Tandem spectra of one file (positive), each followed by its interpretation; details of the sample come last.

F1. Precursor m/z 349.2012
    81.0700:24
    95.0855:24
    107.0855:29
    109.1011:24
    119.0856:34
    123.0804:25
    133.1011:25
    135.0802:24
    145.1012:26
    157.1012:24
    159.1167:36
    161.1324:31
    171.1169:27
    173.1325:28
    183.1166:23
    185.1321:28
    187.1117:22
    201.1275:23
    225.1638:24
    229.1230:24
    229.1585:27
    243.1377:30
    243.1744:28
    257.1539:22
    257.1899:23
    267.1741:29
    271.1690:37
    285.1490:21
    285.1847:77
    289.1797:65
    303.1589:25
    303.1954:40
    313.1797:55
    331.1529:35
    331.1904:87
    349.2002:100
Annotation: The ion is C20H29O5+. Elutes at 7.9 min.
Peaks:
- 81.0700 C6H9+
- 95.0855 C7H11+
- 107.0855 C8H11+
- 109.1011 C8H13+
- 119.0856 C9H11+
- 123.0804 C8H11O+
- 133.1011 C10H13+
- 135.0802 C9H11O+
- 145.1012 C11H13+
- 157.1012 C12H13+
- 159.1167 C12H15+
- 161.1324 C12H17+
- 171.1169 C13H15+
- 173.1325 C13H17+
- 183.1166 C14H15+
- 185.1321 C14H17+
- 187.1117 C13H15O+
- 201.1275 C14H17O+
- 225.1638 C17H21+
- 229.1230 C15H17O2+
- 229.1585 C16H21O+
- 243.1377 C16H19O2+
- 243.1744 C17H23O+
- 257.1539 C17H21O2+
- 257.1899 C18H25O+
- 267.1741 C19H23O+
- 271.1690 C18H23O2+
- 285.1490 C18H21O3+
- 285.1847 C19H25O2+
- 289.1797 C18H25O3+
- 303.1589 C18H23O4+
- 303.1954 C19H27O3+
- 313.1797 C20H25O3+
- 331.1904 C20H27O4+
- 349.2002 C20H29O5+ precursor

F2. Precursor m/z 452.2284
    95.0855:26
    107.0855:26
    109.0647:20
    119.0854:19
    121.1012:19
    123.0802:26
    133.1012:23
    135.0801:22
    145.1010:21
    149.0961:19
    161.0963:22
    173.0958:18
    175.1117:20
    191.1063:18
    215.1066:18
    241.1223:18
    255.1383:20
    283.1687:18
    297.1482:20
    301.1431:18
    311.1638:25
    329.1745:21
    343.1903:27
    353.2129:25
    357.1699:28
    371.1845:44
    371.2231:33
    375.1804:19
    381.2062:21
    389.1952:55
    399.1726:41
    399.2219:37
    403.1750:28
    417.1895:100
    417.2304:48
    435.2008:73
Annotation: C23H34NO8+; most likely C23H30O8 as [M+NH4]+. No structure assigned. Elutes at 7.9 min.
Peaks:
- 95.0855 C7H11+
- 107.0855 C8H11+
- 109.0647 C7H9O+
- 119.0854 C9H11+
- 121.1012 C9H13+
- 123.0802 C8H11O+
- 133.1012 C10H13+
- 135.0801 C9H11O+
- 145.1010 C11H13+
- 149.0961 C10H13O+
- 161.0963 C11H13O+
- 173.0958 C12H13O+
- 175.1117 C12H15O+
- 191.1063 C12H15O2+
- 215.1066 C14H15O2+
- 241.1223 C16H17O2+
- 255.1383 C17H19O2+
- 283.1687 C19H23O2+
- 301.1431 C18H21O4+
- 311.1638 C20H23O3+
- 329.1745 C20H25O4+
- 343.1903 C21H27O4+
- 357.1699 C21H25O5+
- 371.1845 C22H27O5+
- 375.1804 C21H27O6+
- 389.1952 C22H29O6+
- 403.1750 C22H27O7+
- 417.1895 C23H29O7+
- 435.2008 C23H31O8+

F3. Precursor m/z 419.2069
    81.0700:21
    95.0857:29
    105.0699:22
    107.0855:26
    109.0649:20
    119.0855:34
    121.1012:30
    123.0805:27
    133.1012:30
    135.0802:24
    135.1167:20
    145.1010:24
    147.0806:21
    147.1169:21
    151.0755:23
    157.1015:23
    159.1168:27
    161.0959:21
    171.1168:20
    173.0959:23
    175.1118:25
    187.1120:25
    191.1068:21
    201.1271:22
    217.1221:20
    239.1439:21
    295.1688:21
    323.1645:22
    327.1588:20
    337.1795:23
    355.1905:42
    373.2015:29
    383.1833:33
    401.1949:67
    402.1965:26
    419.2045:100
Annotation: The ion is C23H31O7+. Elutes at 8.0 min.
Peaks:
- 81.0700 C6H9+
- 95.0857 C7H11+
- 105.0699 C8H9+
- 107.0855 C8H11+
- 109.0649 C7H9O+
- 119.0855 C9H11+
- 121.1012 C9H13+
- 123.0805 C8H11O+
- 133.1012 C10H13+
- 135.0802 C9H11O+
- 135.1167 C10H15+
- 145.1010 C11H13+
- 147.0806 C10H11O+
- 147.1169 C11H15+
- 151.0755 C9H11O2+
- 157.1015 C12H13+
- 159.1168 C12H15+
- 161.0959 C11H13O+
- 171.1168 C13H15+
- 173.0959 C12H13O+
- 175.1118 C12H15O+
- 187.1120 C13H15O+
- 191.1068 C12H15O2+
- 201.1271 C14H17O+
- 217.1221 C14H17O2+
- 239.1439 C17H19O+
- 295.1688 C20H23O2+
- 323.1645 C21H23O3+
- 327.1588 C20H23O4+
- 337.1795 C22H25O3+
- 355.1905 C22H27O4+
- 373.2015 C22H29O5+
- 401.1949 C23H29O6+
- 419.2045 C23H31O7+ precursor

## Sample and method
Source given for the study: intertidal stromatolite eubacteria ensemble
Mass spectrometer: Q Exactive
Preparation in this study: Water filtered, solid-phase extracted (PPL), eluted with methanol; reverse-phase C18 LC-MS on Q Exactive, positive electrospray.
Sample: material: pool water (dissolved organic matter); setting: stromatolite barrage pool; method: C18 reverse phase, positive ESI, Q Exactive; site: S1
Project: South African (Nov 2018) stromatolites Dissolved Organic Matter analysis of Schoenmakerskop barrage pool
